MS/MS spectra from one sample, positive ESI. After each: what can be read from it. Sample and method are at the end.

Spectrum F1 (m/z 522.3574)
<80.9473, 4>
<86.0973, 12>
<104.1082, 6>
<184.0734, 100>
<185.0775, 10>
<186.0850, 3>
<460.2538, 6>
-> LPC 18:1, C26H52NO7P, [M+H]+; lysophosphatidylcholine by its class-specific fragments. Eluted at 6.3 min.
Peak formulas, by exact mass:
86.0973 C5H12N+
184.0734 C5H15NO4P+

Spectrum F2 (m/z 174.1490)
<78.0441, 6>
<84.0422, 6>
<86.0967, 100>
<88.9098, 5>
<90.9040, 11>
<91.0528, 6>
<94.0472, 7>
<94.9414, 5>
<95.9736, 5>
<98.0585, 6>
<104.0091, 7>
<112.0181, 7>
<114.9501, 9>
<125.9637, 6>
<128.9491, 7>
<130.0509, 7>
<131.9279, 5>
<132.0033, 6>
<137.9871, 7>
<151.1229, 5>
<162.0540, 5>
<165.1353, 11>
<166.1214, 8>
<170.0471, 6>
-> Ion C9H20NO2+, likely [M+H]+ of C9H19NO2; structure open. Eluted at 2.6 min.
Peak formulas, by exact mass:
86.0967 C5H12N+ (loss of C4H8O2)

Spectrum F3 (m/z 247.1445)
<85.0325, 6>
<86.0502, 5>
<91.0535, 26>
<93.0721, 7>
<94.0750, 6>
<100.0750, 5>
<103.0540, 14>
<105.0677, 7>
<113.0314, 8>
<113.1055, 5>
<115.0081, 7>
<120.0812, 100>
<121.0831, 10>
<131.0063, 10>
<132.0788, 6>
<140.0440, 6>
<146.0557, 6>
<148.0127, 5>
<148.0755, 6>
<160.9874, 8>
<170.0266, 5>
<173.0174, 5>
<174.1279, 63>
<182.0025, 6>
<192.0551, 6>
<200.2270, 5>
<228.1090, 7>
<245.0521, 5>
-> The ion is C14H19N2O2+. Eluted at 3.0 min.
Peak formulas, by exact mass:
91.0535 C7H7+
100.0750 C5H10NO+
103.0540 C8H7+
120.0812 C8H10N+
148.0755 C9H10NO+ (loss of C5H9NO)
174.1279 C12H16N+ (loss of C2H3NO2)

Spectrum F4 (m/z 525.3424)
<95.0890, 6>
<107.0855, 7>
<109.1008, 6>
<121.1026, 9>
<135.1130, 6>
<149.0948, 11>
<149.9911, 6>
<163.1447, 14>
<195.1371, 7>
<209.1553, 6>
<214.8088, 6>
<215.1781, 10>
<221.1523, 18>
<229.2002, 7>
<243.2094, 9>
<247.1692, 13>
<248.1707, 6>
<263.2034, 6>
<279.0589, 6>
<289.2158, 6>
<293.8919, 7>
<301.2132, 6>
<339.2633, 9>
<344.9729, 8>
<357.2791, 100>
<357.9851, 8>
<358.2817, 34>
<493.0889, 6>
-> The ion is C29H49O8+. Class: Steroids and steroid derivatives. Eluted at 5.3 min.
Peak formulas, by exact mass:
107.0855 C8H11+
109.1008 C8H13+
195.1371 C12H19O2+
221.1523 C14H21O2+
243.2094 C18H27+
247.1692 C16H23O2+
289.2158 C19H29O2+
357.2791 C24H37O2+

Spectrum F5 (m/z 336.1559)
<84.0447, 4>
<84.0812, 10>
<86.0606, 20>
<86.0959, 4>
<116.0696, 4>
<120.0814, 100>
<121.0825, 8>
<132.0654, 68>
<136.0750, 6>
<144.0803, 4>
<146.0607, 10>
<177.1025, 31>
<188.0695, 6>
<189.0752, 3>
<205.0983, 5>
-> Ion C16H22N3O5+, likely [M+H]+ of C16H21N3O5; structure open. Class: Carboxylic acids and derivatives. Eluted at 2.2 min.
Peak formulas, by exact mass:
84.0447 C4H6NO+
84.0812 C5H10N+
86.0606 C4H8NO+
116.0696 C5H10NO2+
120.0814 C8H10N+
132.0654 C5H10NO3+
136.0750 C8H10NO+
144.0803 C10H10N+
146.0607 C9H8NO+
177.1025 C10H13N2O+
188.0695 C11H10NO2+
205.0983 C11H13N2O2+
Possible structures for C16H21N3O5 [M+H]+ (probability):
NCC(=O)NC(Cc1ccccc1)C(=O)N1CC(O)CC1C(=O)O (in silico) 20%
NC(Cc1ccccc1)C(=O)NCC(=O)N1CC(O)CC1C(=O)O (in silico) 3%
something else 77%

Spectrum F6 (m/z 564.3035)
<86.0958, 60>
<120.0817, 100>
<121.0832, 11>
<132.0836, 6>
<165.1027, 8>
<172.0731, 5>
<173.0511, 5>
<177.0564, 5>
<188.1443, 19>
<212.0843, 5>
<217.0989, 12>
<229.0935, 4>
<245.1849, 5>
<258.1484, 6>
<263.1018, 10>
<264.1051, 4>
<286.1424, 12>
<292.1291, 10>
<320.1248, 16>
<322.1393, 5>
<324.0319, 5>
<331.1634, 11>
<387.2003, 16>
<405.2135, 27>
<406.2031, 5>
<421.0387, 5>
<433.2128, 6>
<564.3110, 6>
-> Ion C27H42N5O8+, likely [M+H]+ of C27H41N5O8; structure open. Class: Polypeptides. Eluted at 2.8 min.
Peak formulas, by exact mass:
86.0958 C5H12N+
120.0817 C8H10N+
165.1027 C9H13N2O+
188.1443 C13H18N+
229.0935 C8H13N4O4+
245.1849 C12H25N2O3+
258.1484 C16H20NO2+
263.1018 C13H15N2O4+
292.1291 C14H18N3O4+
320.1248 C15H18N3O5+
322.1393 C15H20N3O5+
405.2135 C20H29N4O5+
406.2031 C25H28NO4+
433.2128 C26H29N2O4+

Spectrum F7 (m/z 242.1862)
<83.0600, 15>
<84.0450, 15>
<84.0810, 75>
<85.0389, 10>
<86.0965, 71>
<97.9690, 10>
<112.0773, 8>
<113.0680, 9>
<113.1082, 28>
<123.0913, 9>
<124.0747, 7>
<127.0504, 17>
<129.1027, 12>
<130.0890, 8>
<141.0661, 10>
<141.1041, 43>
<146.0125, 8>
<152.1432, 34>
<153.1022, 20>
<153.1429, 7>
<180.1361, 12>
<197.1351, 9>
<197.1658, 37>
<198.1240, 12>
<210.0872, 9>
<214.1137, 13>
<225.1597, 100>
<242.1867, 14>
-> The ion is C12H24N3O2+. Eluted at 1.3 min.
Peak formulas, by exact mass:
83.0600 C4H7N2+
84.0450 C4H6NO+
84.0810 C5H10N+
85.0389 C3H5N2O+
86.0965 C5H12N+
113.1082 C6H13N2+
123.0913 C7H11N2+
124.0747 C7H10NO+
127.0504 C5H7N2O2+
129.1027 C6H13N2O+
141.0661 C6H9N2O2+
152.1432 C10H18N+ (loss of C2H6N2O2)
153.1022 C8H13N2O+ (loss of C4H11NO)
197.1658 C11H21N2O+ (loss of CH3NO)
198.1240 C9H16N3O2+ (loss of C3H8)
225.1597 C12H21N2O2+ (loss of NH3)
242.1867 precursor
Possible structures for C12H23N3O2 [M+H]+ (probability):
3-(4-aminobutyl)-6-(2-methylpropyl)piperazine-2,5-dione, CC(C)CC1NC(=O)C(CCCCN)NC1=O 34%
3-(4-aminobutyl)-6-[(2S)-butan-2-yl]piperazine-2,5-dione, CCC(C)C1NC(=O)C(CCCCN)NC1=O (in silico) 12%
something else 54%

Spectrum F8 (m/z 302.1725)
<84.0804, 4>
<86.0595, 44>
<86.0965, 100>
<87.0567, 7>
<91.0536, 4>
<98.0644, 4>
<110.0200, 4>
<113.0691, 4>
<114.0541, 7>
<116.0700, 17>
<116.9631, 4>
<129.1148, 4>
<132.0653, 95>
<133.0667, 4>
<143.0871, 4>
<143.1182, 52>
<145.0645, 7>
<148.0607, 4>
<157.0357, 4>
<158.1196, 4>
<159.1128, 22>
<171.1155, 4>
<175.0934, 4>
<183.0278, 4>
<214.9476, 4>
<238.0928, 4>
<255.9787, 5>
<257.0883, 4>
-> Ion C13H24N3O5+, likely [M+H]+ of C13H23N3O5; structure open. Class: Carboxylic acids and derivatives. Eluted at 1.4 min.
Peak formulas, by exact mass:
86.0595 C4H8NO+
86.0965 C5H12N+
114.0541 C5H8NO2+
116.0700 C5H10NO2+
132.0653 C5H10NO3+
143.1182 C7H15N2O+
145.0645 C10H9O+
159.1128 C7H15N2O2+
Possible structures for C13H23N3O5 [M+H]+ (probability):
CC(C)CC(NC(=O)CN)C(=O)N1CC(O)CC1C(=O)O 27%
CCC(C)C(NC(=O)CN)C(=O)N1CC(O)CC1C(=O)O (in silico) 6%
something else 67%

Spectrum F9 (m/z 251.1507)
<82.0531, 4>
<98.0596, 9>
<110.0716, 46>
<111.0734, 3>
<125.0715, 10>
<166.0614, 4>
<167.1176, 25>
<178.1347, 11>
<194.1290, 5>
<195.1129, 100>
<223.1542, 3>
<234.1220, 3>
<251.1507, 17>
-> Ion C12H19N4O2+, likely [M+H]+ of C12H18N4O2; structure open. Class: Carboxylic acids and derivatives. Eluted at 0.9 min.
Peak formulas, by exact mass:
98.0596 C5H8NO+
110.0716 C5H8N3+
125.0715 C6H9N2O+
166.0614 C7H8N3O2+ (loss of C5H11N)
167.1176 C9H15N2O+ (loss of C3H4N2O)
178.1347 C10H16N3+ (loss of C2H3NO2)
194.1290 C10H16N3O+ (loss of C2H3NO)
195.1129 C10H15N2O2+ (loss of C2H4N2)
251.1507 precursor
Possible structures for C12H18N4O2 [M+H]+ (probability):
Cyclo(histidyl-leucyl), CC(C)CC1NC(=O)C(Cc2cnc[nH]2)NC1=O 37%
something else 63%

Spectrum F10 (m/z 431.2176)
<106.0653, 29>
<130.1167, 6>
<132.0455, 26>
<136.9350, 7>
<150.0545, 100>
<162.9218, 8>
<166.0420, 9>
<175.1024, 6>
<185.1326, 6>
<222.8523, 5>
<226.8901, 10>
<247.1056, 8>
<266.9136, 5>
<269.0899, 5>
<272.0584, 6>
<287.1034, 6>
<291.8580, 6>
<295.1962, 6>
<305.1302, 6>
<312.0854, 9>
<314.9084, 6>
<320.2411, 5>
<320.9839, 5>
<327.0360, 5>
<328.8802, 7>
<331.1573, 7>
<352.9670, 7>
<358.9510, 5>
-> The ion is C23H31N2O6+. Eluted at 4.2 min.
Peak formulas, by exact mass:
106.0653 C7H8N+
150.0545 C8H8NO2+
185.1326 C14H17+
287.1034 C15H15N2O4+

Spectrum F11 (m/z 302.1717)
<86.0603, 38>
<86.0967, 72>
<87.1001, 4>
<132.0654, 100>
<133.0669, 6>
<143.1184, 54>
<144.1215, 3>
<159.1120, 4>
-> Ion C13H24N3O5+, likely [M+H]+ of C13H23N3O5; structure open. Class: Carboxylic acids and derivatives. Eluted at 1.7 min.
Peak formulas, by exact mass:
86.0603 C4H8NO+
86.0967 C5H12N+
132.0654 C5H10NO3+
143.1184 C7H15N2O+
159.1120 C7H15N2O2+
Possible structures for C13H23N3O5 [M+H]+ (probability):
CC(C)CC(NC(=O)CN)C(=O)N1CC(O)CC1C(=O)O 27%
CCC(C)C(NC(=O)CN)C(=O)N1CC(O)CC1C(=O)O (in silico) 6%
something else 67%

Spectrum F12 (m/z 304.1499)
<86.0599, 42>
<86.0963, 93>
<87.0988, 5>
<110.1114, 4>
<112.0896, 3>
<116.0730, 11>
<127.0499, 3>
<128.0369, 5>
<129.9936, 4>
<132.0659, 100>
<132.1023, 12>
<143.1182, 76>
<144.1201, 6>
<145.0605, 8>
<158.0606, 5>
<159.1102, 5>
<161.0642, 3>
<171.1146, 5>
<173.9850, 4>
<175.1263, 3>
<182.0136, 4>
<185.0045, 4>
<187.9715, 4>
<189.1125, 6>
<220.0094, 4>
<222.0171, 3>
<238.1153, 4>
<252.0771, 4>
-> Ion C12H22N3O6+, likely [M+H]+ of C12H21N3O6; structure open. Class: Carboxylic acids and derivatives. Eluted at 1.9 min.
Peak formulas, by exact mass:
86.0599 C4H8NO+
86.0963 C5H12N+
132.0659 C5H10NO3+
132.1023 C6H14NO2+
143.1182 C7H15N2O+
145.0605 C5H9N2O3+
158.0606 C10H8NO+
189.1125 C9H17O4+

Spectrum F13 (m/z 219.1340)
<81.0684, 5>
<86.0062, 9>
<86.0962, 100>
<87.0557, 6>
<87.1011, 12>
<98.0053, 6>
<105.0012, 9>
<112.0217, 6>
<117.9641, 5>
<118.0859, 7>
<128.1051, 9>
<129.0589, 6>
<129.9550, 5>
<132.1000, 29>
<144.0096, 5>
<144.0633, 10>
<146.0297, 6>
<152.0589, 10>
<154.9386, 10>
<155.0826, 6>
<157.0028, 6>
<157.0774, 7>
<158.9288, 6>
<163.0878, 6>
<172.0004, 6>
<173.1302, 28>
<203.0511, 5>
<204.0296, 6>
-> The ion is C9H19N2O4+. Eluted at 1.1 min.
Peak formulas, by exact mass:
86.0962 C5H12N+
87.0557 C3H7N2O+
118.0859 C5H12NO2+

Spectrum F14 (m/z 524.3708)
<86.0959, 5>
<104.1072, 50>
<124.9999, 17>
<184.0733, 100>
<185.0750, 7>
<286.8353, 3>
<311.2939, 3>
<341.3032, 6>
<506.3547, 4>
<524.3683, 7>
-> Level 3: LPC 18:0 | C26H54NO7P | [M+H]+. Eluted at 6.6 min.
Peak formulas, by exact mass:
86.0959 C5H12N+
104.1072 C5H14NO+
124.9999 C2H6O4P+
184.0733 C5H15NO4P+
341.3032 C21H41O3+
524.3683 precursor

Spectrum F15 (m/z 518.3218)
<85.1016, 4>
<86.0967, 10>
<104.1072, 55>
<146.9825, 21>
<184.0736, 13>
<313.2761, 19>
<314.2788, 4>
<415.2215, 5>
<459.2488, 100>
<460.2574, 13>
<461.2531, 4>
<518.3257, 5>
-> Level 3: C24H50NO7P | [M+Na]+ | LPC 16:0 or isomer. The spectrum gives chain length, not branching or attachment site. Belongs to lysophosphatidylcholine. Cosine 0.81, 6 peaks. Eluted at 6.2 min.
Peak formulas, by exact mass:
85.1016 C6H13+
86.0967 C5H12N+
104.1072 C5H14NO+
146.9825 C2H5NaO4P+
313.2761 C22H35N+•
415.2215 C19H37NaO6P+
459.2488 C21H41NaO7P+ (loss of C3H9N)
518.3257 precursor

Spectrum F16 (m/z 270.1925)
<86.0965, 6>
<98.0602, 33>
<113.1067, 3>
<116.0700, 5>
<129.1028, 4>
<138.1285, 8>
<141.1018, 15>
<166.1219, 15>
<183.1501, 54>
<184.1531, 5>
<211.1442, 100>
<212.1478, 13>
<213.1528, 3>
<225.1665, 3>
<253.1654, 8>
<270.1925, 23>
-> Ion C12H24N5O2+, likely [M+H]+ of C12H23N5O2; structure open. Class: Carboxylic acids and derivatives. Eluted at 1.8 min.
Peak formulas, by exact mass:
86.0965 C5H12N+
98.0602 C5H8NO+
116.0700 C5H10NO2+
138.1285 C9H16N+
141.1018 C7H13N2O+
166.1219 C10H16NO+
183.1501 C10H19N2O+ (loss of C2H5N3O)
211.1442 C11H19N2O2+ (loss of CH5N3)
253.1654 C12H21N4O2+ (loss of NH3)
270.1925 precursor
Possible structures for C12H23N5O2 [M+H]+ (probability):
cyclo(L-Leu-Arg), CC(C)CC1NC(=O)C(CCCNC(=N)N)NC1=O 44%
CCC(C)C1NC(=O)C(CCCNC(=N)N)NC1=O (in silico) 7%
something else 49%

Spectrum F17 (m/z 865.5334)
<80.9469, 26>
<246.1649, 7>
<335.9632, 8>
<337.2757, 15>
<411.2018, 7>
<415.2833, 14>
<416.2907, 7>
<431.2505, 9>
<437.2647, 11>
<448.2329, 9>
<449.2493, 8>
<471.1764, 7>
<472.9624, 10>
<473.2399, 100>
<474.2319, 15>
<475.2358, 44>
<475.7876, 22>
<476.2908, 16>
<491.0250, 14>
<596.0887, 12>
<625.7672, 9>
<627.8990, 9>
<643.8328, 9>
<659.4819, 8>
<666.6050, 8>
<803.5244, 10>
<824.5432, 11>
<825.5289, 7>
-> Unassigned. Eluted at 6.0 min.

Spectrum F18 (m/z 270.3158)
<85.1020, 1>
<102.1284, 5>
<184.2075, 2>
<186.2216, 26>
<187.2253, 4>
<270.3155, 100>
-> The ion is C18H40N+. Class: Organonitrogen compounds. Eluted at 5.4 min.
Peak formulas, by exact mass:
85.1020 C6H13+
102.1284 C6H16N+
186.2216 C12H28N+ (loss of C6H12)
270.3155 precursor

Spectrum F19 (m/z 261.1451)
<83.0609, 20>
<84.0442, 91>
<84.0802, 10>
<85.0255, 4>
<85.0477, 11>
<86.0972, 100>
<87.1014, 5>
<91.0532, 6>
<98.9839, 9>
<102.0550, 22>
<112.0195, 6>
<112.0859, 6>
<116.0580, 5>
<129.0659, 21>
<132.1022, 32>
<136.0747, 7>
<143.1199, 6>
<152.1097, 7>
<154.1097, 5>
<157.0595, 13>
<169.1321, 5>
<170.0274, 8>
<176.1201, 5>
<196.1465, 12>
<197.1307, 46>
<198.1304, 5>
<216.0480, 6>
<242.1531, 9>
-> Ion C11H21N2O5+, likely [M+H]+ of C11H20N2O5; structure open. Class: Carboxylic acids and derivatives. Eluted at 1.2 min.
Peak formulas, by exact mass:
83.0609 C4H7N2+
84.0442 C4H6NO+
84.0802 C5H10N+
86.0972 C5H12N+
102.0550 C4H8NO2+
129.0659 C5H9N2O2+
132.1022 C6H14NO2+
Possible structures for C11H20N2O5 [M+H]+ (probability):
Glu-Leu, CC(C)CC(NC(=O)C(N)CCC(=O)O)C(=O)O 50%
glutamylisoleucine, CCC(C)C(NC(=O)C(N)CCC(=O)O)C(=O)O 4%
something else 46%

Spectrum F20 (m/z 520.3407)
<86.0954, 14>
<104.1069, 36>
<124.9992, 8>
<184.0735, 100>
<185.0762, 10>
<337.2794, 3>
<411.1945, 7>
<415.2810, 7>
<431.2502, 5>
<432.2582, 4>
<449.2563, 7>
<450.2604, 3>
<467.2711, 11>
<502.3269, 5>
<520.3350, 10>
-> Level 3: LPC 18:2 | C26H50NO7P | [M+H]+. Eluted at 6.0 min.
Peak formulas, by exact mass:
86.0954 C5H12N+
104.1069 C5H14NO+
124.9992 C2H6O4P+
184.0735 C5H15NO4P+
415.2810 C19H44O7P+
502.3269 C26H49NO6P+ (loss of H2O)
520.3350 precursor

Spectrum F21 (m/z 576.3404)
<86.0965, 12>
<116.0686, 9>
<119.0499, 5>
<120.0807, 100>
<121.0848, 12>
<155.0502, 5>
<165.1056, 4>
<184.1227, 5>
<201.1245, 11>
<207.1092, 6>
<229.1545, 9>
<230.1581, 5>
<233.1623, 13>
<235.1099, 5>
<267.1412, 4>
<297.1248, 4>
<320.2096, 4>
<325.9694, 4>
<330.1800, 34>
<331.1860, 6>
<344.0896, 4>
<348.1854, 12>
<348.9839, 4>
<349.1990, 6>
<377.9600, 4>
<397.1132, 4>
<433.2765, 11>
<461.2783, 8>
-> Ion C29H46N5O7+, likely [M+H]+ of C29H45N5O7; structure open. Class: Polypeptides. Eluted at 3.1 min.
Peak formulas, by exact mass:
86.0965 C5H12N+
119.0499 C8H7O+
120.0807 C8H10N+
201.1245 C9H17N2O3+
207.1092 C6H15N4O4+
229.1545 C11H21N2O3+
330.1800 C18H24N3O3+
Possible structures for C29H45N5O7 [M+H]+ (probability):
CCC(C)C(NC(=O)C(CC(C)C)NC(=O)C(CO)NC(=O)C(N)Cc1ccccc1)C(=O)N1CCCC1C(=O)O (in silico) 6%
CCC(C)C(NC(=O)C(N)Cc1ccccc1)C(=O)NC(CO)C(=O)NC(C(=O)N1CCCC1C(=O)O)C(C)CC (in silico) 4%
something else 90%

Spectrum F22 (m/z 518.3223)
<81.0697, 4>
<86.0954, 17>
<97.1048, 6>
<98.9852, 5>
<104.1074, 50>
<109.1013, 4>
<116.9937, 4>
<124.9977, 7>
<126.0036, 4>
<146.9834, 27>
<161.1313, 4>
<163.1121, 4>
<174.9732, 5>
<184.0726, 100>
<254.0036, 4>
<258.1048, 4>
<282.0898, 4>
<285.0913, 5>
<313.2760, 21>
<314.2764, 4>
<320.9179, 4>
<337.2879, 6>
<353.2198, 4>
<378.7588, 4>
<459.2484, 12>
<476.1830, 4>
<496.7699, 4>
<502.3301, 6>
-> The ion is C24H50NNaO7P+. Eluted at 6.1 min.
Peak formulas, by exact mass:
81.0697 C6H9+
104.1074 C5H14NO+
109.1013 C8H13+
146.9834 C4H4O4P+
163.1121 C11H15O+
313.2760 C22H35N+•
459.2484 C21H41NaO7P+ (loss of C3H9N)

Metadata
Species: Parabacteroides merdae
Mass spectrometer: maXis
This injection: method: polar C18 reverse phase, positive ESI, maXis Q-ToF; extract: methanol; medium: fecal culture medium with bile salts; time: 72 h anaerobic incubation; material: bacterial culture; strain: Parabacteroides merdae CL03T12C32
Dataset: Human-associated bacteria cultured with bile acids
